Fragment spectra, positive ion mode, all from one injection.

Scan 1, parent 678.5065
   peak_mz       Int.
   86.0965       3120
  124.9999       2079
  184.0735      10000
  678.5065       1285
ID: [M+H]+ of PC 28:0, C36H72NO8P (rule-based lipid annotation).

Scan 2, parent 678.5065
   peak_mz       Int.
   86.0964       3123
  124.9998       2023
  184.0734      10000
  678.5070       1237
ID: Fragments are those of a phosphatidylcholine. Mass fits PC 28:0, C36H72NO8P, as [M+H]+. Sum composition; the individual chains are not resolved.

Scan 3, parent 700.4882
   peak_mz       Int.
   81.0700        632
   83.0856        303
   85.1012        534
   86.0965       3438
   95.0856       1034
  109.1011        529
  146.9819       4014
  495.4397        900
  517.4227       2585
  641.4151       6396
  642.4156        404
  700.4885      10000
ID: C36H72NO8P, [M+Na]+: PC 28:0 or an isomer (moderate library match). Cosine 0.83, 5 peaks.

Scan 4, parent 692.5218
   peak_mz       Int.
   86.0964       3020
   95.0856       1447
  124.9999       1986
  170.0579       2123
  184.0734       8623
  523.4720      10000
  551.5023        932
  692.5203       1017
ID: The ion is C37H75NO8P+. Likely class: Glycerophospholipids. (p = 1.00).

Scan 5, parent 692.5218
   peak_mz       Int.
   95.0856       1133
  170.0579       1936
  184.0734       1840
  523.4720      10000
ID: Ion C37H75NO8P+, likely [M+H]+ of C37H74NO8P; structure open. (p = 0.98).
Ranked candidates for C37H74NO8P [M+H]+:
- CCCCCCCCCCCCCCCC(=O)OC(COC(=O)CCCCCCCCCCCCC)COP(=O)(O)OCCN(C)C (0.18)
- CCCCCCCCCCCCCCCC(=O)OCC(COP(=O)(O)OCCN(C)C)OC(=O)CCCCCCCCCCCCC (0.16)
- CCCCCCCCCCCCCCC(=O)OCC(COP(=O)(O)OCCN(C)C)OC(=O)CCCCCCCCCCCCCC (0.06)
- other (0.60)

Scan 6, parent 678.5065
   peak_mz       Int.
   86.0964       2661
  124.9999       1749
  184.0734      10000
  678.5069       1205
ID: [M+H]+ of PC 28:0, C36H72NO8P (rule-based lipid annotation).

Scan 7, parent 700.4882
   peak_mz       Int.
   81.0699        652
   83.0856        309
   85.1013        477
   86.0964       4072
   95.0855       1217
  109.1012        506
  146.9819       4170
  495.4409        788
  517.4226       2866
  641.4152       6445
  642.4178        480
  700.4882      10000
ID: Level 3: C36H72NO8P | [M+Na]+ | PC 28:0 or isomer. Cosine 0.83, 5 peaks.

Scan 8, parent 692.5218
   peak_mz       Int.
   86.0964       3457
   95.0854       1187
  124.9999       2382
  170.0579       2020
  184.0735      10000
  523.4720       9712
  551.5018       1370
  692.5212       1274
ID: The ion is C37H75NO8P+. Likely class: Glycerophospholipids. (p = 0.99).

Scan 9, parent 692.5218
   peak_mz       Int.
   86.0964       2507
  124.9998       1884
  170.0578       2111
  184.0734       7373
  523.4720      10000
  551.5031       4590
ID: The ion is C37H75NO8P+. (p = 0.99).

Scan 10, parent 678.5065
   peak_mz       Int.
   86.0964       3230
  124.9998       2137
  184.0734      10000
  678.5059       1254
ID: [M+H]+ of PC 28:0, C36H72NO8P (rule-based lipid annotation).

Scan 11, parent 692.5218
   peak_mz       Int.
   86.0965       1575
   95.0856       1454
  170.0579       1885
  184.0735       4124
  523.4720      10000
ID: Ion C37H75NO8P+, likely [M+H]+ of C37H74NO8P; structure open. (p = 0.98).
Ranked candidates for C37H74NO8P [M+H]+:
- CCCCCCCCCCCCCCCC(=O)OCC(COP(=O)(O)OCCN(C)C)OC(=O)CCCCCCCCCCCCC (0.21)
- CCCCCCCCCCCCCCCC(=O)OC(COC(=O)CCCCCCCCCCCCC)COP(=O)(O)OCCN(C)C (0.17)
- CCCCCCCCCCCCCCC(=O)OCC(COP(=O)(O)OCCN(C)C)OC(=O)CCCCCCCCCCCCCC (0.08)
- other (0.54)

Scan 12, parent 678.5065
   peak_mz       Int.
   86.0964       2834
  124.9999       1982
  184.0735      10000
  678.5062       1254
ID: Level 3: PC 28:0 | C36H72NO8P | [M+H]+.

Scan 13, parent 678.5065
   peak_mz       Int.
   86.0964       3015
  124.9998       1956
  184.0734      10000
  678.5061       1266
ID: Level 3: PC 28:0 | C36H72NO8P | [M+H]+.

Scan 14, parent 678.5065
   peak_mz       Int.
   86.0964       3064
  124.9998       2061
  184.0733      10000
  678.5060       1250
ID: phosphatidylcholine; PC 28:0; C36H72NO8P; [M+H]+.

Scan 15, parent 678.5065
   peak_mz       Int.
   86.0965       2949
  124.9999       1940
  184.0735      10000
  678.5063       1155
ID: phosphatidylcholine; PC 28:0; C36H72NO8P; [M+H]+.

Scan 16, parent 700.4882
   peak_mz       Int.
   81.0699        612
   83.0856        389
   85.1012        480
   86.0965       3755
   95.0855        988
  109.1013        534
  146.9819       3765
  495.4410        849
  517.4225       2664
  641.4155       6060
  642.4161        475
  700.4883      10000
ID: Level 3: C36H72NO8P | [M+Na]+ | PC 28:0 or isomer. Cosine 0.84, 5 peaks.

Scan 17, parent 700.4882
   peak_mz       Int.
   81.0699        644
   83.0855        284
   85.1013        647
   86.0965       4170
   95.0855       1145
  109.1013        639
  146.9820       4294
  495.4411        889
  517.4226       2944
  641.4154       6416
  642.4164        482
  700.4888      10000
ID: Tentative: PC 28:0 (C36H72NO8P, [M+Na]+). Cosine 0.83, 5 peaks.

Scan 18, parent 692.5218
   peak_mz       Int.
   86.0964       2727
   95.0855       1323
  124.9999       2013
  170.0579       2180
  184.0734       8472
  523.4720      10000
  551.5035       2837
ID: The ion is C37H75NO8P+. (p = 0.99).

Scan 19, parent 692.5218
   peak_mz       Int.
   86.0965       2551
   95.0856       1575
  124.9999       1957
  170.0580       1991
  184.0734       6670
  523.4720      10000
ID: Lipid: PC 29:0 (C37H74NO8P, [M+H]+).

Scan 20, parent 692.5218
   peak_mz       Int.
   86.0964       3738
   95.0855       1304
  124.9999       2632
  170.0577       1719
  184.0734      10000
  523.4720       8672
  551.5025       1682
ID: The ion is C37H75NO8P+. Likely class: Glycerophospholipids. (p = 0.99).
